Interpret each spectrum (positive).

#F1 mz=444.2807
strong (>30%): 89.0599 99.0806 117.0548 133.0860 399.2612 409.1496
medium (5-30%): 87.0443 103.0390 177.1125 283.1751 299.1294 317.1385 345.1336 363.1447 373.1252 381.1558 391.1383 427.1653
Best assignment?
Likely formula C19H38O10 ([M+NH4]+, ion C19H42NO10+). (p = 0.96). Retention 4.4 min.
Peak assignments: 283.1751: C12H27O7+ | 177.1125: C8H17O4+ | 133.0860: C6H13O3+ | 117.0548: C5H9O3+ | 103.0390: C4H7O3+ | 99.0806: C6H11O+ | 89.0599: C4H9O2+ | 87.0443: C4H7O2+

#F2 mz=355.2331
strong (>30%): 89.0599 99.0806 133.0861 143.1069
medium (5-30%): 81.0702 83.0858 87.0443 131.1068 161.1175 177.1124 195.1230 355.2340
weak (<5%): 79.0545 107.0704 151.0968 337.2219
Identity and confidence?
Likely formula C16H34O8 ([M+H]+, ion C16H35O8+). (p = 0.97). Retention 4.4 min.
Candidates for C16H34O8 [M+H]+, with the chance of each: CCC(CO)(COCCOCCO)COCCOCCOCCO (in silico), p=0.15 | not listed, p=0.85
Peak assignments: 355.2340: C16H35O8+ precursor | 195.1230: C8H19O5+ | 177.1124: C8H17O4+ | 161.1175: C8H17O3+ | 143.1069: C8H15O2+ | 133.0861: C6H13O3+ | 131.1068: C7H15O2+ | 99.0806: C6H11O+ | 89.0599: C4H9O2+ | 87.0443: C4H7O2+ | 83.0858: C6H11+ | 81.0702: C6H9+

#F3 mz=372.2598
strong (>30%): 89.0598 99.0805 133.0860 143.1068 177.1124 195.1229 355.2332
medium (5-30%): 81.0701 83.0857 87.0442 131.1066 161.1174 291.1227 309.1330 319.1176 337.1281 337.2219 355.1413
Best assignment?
Likely formula C16H34O8 ([M+NH4]+, ion C16H38NO8+). (p = 1.00). Retention 4.4 min.
Peak assignments: 355.2332: C16H35O8+ | 337.2219: C16H33O7+ | 195.1229: C8H19O5+ | 177.1124: C8H17O4+ | 161.1174: C8H17O3+ | 143.1068: C8H15O2+ | 133.0860: C6H13O3+ | 131.1066: C7H15O2+ | 99.0805: C6H11O+ | 89.0598: C4H9O2+ | 87.0442: C4H7O2+ | 83.0857: C6H11+ | 81.0701: C6H9+

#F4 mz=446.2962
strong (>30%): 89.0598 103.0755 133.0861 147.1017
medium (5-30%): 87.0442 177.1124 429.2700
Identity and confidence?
Likely formula C19H40O10 ([M+NH4]+, ion C19H44NO10+). (p = 0.99). Retention 4.4 min.
Candidates for C19H40O10 [M+NH4]+, with the chance of each: nonaethylene glycol monomethyl ether, COCCOCCOCCOCCOCCOCCOCCOCCOCCO, p=0.50 | not listed, p=0.50
Peak assignments: 429.2700: C19H41O10+ | 177.1124: C8H17O4+ | 147.1017: C7H15O3+ | 133.0861: C6H13O3+ | 103.0755: C5H11O2+ | 89.0598: C4H9O2+ | 87.0442: C4H7O2+

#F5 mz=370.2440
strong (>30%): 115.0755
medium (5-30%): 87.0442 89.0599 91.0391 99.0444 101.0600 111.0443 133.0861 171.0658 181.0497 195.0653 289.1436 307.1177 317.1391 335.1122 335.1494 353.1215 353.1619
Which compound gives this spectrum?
Likely formula C16H32O8 ([M+NH4]+, ion C16H36NO8+). (p = 0.93). Retention 4.3 min.
Peak assignments: 195.0653: C10H11O4+ | 181.0497: C9H9O4+ | 171.0658: C8H11O4+ | 133.0861: C6H13O3+ | 115.0755: C6H11O2+ | 111.0443: C6H7O2+ | 101.0600: C5H9O2+ | 99.0444: C5H7O2+ | 91.0391: C3H7O3+ | 89.0599: C4H9O2+ | 87.0442: C4H7O2+

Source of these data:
Source given for the study: environmental samples
Instrument: Q Exactive
Setting: coral reef, Moorea
Material: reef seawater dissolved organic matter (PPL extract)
Extract: solid-phase extraction (PPL)
Study: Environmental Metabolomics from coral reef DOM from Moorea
